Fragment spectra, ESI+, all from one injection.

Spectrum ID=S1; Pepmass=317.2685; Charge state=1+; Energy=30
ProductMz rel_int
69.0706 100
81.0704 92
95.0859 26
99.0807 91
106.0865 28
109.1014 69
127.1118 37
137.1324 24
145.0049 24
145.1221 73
Ion formula C18H37O4+; adduct and structure open. Observed at 3.7 min.
Peak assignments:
145.1221 C8H17O2+
137.1324 C10H17+
127.1118 C8H15O+
109.1014 C8H13+
99.0807 C6H11O+
95.0859 C7H11+
81.0704 C6H9+
69.0706 C5H9+

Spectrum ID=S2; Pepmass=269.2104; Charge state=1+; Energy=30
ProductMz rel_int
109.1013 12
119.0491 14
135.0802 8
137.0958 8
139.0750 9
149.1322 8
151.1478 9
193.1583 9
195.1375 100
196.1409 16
Ion formula C16H29O3+; adduct and structure open. Observed at 3.5 min.
Peak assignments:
195.1375 C12H19O2+ (C4H10O lost)
193.1583 C13H21O+ (C3H8O2 lost)
151.1478 C11H19+
149.1322 C11H17+
139.0750 C8H11O2+
137.0958 C9H13O+
135.0802 C9H11O+
119.0491 C8H7O+
109.1013 C8H13+

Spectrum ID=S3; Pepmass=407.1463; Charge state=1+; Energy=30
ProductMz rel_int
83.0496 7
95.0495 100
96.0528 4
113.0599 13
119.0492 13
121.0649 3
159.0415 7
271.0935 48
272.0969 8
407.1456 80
C22H24NaO6+; most likely C22H24O6 as [M+Na]+. No structure assigned. Likely class: Benzene and substituted derivatives. Observed at 3.7 min.
Peak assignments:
407.1456 precursor
159.0415 C8H8NaO2+
119.0492 C8H7O+
113.0599 C6H9O2+
95.0495 C6H7O+
83.0496 C5H7O+

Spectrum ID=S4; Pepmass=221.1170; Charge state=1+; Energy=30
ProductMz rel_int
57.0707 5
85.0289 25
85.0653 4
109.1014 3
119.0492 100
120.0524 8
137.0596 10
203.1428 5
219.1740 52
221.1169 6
C13H17O3+; most likely C13H16O3 as [M+H]+. No structure assigned. Likely class: Benzene and substituted derivatives. Observed at 3.8 min.
Peak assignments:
221.1169 precursor
137.0596 C8H9O2+ (C5H8O lost)
119.0492 C8H7O+
85.0289 C4H5O2+
57.0707 C4H9+

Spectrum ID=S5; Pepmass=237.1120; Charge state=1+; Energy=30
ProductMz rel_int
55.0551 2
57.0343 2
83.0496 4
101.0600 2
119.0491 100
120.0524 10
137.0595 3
Ion formula C13H17O4+; adduct and structure open. Likely class: Benzene and substituted derivatives. Observed at 3.7 min.
Peak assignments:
119.0491 C8H7O+

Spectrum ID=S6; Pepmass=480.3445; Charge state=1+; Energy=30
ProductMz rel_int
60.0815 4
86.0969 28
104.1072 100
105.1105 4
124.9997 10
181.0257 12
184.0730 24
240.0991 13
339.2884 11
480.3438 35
C24H51NO6P+; most likely C24H50NO6P as [M+H]+. No structure assigned. Likely class: Glycerophospholipids. Observed at 3.5 min.
Peak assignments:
480.3438 precursor
240.0991 C8H19NO5P+
184.0730 C5H15NO4P+
181.0257 C5H10O5P+
124.9997 C2H6O4P+
104.1072 C5H14NO+
86.0969 C5H12N+
60.0815 C3H10N+

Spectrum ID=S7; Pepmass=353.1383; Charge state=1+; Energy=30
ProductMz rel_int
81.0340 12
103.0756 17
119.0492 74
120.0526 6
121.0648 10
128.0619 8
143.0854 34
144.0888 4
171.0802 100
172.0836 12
Best ion formula, uncertain: C21H21O5+. Observed at 3.7 min.
Peak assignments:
171.0802 C12H11O+
143.0854 C11H11+
121.0648 C8H9O+
119.0492 C8H7O+
103.0756 C5H11O2+
81.0340 C5H5O+

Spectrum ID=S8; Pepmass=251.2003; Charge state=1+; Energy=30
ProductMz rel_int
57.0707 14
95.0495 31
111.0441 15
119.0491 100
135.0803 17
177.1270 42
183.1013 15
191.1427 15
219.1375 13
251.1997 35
C16H27O2+; most likely C16H26O2 as [M+H]+. No structure assigned. Observed at 3.6 min.
Peak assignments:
251.1997 precursor
191.1427 C13H19O+ (C3H8O lost)
177.1270 C12H17O+ (C4H10O lost)
135.0803 C9H11O+
119.0491 C8H7O+
111.0441 C6H7O2+
95.0495 C6H7O+
57.0707 C4H9+
Ranked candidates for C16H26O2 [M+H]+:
Sclareolide, CC1(C)CCCC2(C)C1CCC1(C)OC(=O)CC12: 15%
CC1CCC23CC1C(C)(C)C2CCC3(C)C(=O)O: 5%
something else: 80%

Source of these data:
Sample origin: Cricetulus griseus
MS platform: Thermo Q Exactive Orbitrap
Material: Golgi membrane from CHO cells
Extract: acidified chloroform/methanol (1:2)
Sample metadata: Golgi membrane sample; chromatography: Reversed phase; ACQUITY BEH C8 column (2.1 × 100 mm, 1.7 µm)
Dataset: Analysis of short chain phosphatidylcholine (PC) on the Golgi membrane
Repository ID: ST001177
